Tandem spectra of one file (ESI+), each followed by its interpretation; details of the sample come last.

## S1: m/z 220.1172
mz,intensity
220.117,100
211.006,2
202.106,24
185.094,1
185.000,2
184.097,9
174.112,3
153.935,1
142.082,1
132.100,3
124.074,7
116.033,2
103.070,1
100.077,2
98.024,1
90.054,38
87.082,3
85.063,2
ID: Neutral formula C9H17NO5 ([M+H]+); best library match pantothenic acid, SMILES CC(C)(CO)C(O)C(=O)NCCC(=O)O. Belongs to Organic oxygen compounds / Organooxygen compounds. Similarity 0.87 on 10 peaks. Elutes at 0.8 min.

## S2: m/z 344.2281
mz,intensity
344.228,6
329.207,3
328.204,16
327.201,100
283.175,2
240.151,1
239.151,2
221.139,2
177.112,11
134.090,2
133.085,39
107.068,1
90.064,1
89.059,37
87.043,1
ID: [M+NH4]+ of C14H30O8: heptaethylene glycol, OCCOCCOCCOCCOCCOCCOCCO. Class: Organooxygen compounds. Elutes at 2.3 min.
Ranked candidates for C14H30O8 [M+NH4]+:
- 0.97 heptaethylene glycol, OCCOCCOCCOCCOCCOCCOCCO
- 0.03 none of these

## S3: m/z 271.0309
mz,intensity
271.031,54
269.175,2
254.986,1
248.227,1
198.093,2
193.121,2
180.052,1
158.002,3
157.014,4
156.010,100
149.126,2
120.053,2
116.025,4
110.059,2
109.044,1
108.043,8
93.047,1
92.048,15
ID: Neutral formula C9H10N4O2S2 ([M+H]+); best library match sulfamethizole, SMILES Cc1nnc(NS(=O)(=O)c2ccc(N)cc2)s1. Class: Benzenoids > Benzene and substituted derivatives. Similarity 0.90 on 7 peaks. Elutes at 2.4 min.

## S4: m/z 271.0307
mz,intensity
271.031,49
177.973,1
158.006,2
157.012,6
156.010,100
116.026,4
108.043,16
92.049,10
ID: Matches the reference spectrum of sulfamethizole. Formula C9H10N4O2S2, ion [M+H]+, structure S(=O)(=O)(Nc1nnc(C)s1)c1ccc(N)cc1. Compound class: Benzene and substituted derivatives. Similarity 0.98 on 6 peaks. Elutes at 2.5 min.

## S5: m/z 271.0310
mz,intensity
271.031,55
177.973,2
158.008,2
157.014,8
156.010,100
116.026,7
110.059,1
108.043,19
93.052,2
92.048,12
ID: [M+H]+, C9H10N4O2S2, Cc1nnc(NS(=O)(=O)c2ccc(N)cc2)s1, sulfamethizole [level 2]. (Benzenoids > Benzene and substituted derivatives). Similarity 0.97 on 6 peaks. Elutes at 2.5 min.

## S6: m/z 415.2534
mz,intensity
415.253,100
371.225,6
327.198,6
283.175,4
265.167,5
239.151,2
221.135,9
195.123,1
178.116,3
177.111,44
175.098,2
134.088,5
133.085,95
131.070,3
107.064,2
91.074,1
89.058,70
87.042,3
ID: [M+H]+ of Nonaethylene glycol (C18H38O10); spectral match. OCCOCCOCCOCCOCCOCCOCCOCCOCCO. Class: Organic oxygen compounds > Organooxygen compounds. Elutes at 2.6 min.

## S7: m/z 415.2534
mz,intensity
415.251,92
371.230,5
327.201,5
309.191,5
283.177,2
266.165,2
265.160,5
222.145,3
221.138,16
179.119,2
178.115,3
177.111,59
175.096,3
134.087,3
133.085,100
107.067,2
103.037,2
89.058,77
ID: C18H38O10, seen as [M+H]+. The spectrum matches Nonaethylene glycol, OCCOCCOCCOCCOCCOCCOCCOCCOCCO (MSI level 2). Compound class: Organic oxygen compounds > Organooxygen compounds. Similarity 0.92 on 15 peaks. Elutes at 2.6 min.

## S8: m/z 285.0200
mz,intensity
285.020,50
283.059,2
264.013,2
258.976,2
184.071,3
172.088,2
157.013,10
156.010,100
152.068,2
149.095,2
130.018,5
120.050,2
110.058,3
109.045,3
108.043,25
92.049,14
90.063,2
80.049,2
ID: [M+H]+ of Sulfachloropyridazine (C10H9ClN4O2S); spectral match. Nc1ccc(S(=O)(=O)Nc2ccc(Cl)nn2)cc1 The spectrum does not separate it from Sulfaclozine (Nc1ccc(S(=O)(=O)Nc2cncc(Cl)n2)cc1). (Benzenoids > Benzene and substituted derivatives). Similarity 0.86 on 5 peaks. Elutes at 2.8 min.

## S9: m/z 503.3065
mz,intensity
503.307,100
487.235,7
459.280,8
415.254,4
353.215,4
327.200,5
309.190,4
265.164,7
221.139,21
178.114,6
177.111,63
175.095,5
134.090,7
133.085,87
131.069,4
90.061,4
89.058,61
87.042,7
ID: [M+H]+ of C22H46O12: undecaethylene glycol, OCCOCCOCCOCCOCCOCCOCCOCCOCCOCCOCCO. Class: Organooxygen compounds. Elutes at 2.8 min.
Ranked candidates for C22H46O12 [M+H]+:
- 0.95 undecaethylene glycol, OCCOCCOCCOCCOCCOCCOCCOCCOCCOCCOCCO
- 0.05 none of these

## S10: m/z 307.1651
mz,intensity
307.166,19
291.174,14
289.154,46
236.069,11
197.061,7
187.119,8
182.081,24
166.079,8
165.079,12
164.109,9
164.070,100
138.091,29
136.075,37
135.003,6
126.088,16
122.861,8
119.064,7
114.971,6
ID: The ion is C16H23N2O4+. Elutes at 3.0 min.

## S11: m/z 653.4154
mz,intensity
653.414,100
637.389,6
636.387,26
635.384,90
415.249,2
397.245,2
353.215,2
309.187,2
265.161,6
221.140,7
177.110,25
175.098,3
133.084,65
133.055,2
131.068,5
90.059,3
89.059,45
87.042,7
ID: No annotation. Elutes at 3.0 min.

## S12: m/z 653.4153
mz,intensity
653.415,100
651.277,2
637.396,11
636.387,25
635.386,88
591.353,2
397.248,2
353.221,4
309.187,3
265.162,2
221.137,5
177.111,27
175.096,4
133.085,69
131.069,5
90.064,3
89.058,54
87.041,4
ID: No confident match or formula. Elutes at 3.0 min.

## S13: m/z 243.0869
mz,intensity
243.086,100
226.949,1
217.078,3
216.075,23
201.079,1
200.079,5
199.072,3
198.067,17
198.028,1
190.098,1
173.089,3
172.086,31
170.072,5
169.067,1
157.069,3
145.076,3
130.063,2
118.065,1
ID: Neutral formula C12H10N4O2 ([M+H]+); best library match lumichrome, SMILES c1(C)cc2nc3c(O)nc(O)nc3nc2cc1C. Class: Pteridines and derivatives. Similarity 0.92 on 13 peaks. Elutes at 3.1 min.

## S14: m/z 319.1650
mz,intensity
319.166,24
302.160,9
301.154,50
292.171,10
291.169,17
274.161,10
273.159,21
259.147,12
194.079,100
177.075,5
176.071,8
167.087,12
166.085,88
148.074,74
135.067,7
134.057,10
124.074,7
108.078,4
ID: Likely formula C17H22N2O4 ([M+H]+, ion C17H23N2O4+). Elutes at 3.3 min.

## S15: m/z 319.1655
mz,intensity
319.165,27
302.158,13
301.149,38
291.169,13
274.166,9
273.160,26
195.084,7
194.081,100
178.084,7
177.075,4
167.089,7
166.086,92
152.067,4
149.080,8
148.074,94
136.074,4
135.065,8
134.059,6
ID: Likely formula C17H22N2O4 ([M+H]+, ion C17H23N2O4+). Elutes at 3.3 min.

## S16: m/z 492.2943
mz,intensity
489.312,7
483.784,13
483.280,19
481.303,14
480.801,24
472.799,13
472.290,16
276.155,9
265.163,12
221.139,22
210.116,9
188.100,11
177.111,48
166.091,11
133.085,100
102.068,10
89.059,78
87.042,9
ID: Unassigned. Elutes at 3.4 min.

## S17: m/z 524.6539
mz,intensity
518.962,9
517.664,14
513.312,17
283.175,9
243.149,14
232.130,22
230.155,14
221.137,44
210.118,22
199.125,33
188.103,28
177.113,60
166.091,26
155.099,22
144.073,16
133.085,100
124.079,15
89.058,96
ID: No annotation. Elutes at 3.8 min.

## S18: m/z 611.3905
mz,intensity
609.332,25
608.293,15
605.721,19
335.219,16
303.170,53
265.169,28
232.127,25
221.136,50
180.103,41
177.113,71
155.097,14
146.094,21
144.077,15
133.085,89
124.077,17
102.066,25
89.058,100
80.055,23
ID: No annotation. Elutes at 3.9 min.

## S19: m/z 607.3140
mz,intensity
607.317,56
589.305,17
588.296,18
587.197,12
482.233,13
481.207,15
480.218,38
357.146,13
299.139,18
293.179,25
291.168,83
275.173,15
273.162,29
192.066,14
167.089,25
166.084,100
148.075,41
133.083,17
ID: Formula only (level 4): C31H39FN8O4, [M+H]+. Elutes at 4.2 min.

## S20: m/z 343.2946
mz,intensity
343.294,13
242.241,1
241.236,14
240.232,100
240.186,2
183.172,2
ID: The ion is C19H39N2O3+. Class: Carboxylic acids and derivatives. Elutes at 4.6 min.

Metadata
Sample origin: Homo sapiens
Acquired on: maXis
Study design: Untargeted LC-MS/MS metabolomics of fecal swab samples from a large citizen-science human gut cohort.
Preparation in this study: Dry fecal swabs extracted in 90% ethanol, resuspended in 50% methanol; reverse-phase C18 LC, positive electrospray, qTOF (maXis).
Clinical group: unhealthy (not otherwise specified)
Extract: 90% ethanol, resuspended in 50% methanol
Material: feces
Data set: AmericanGut3K dataset
MassIVE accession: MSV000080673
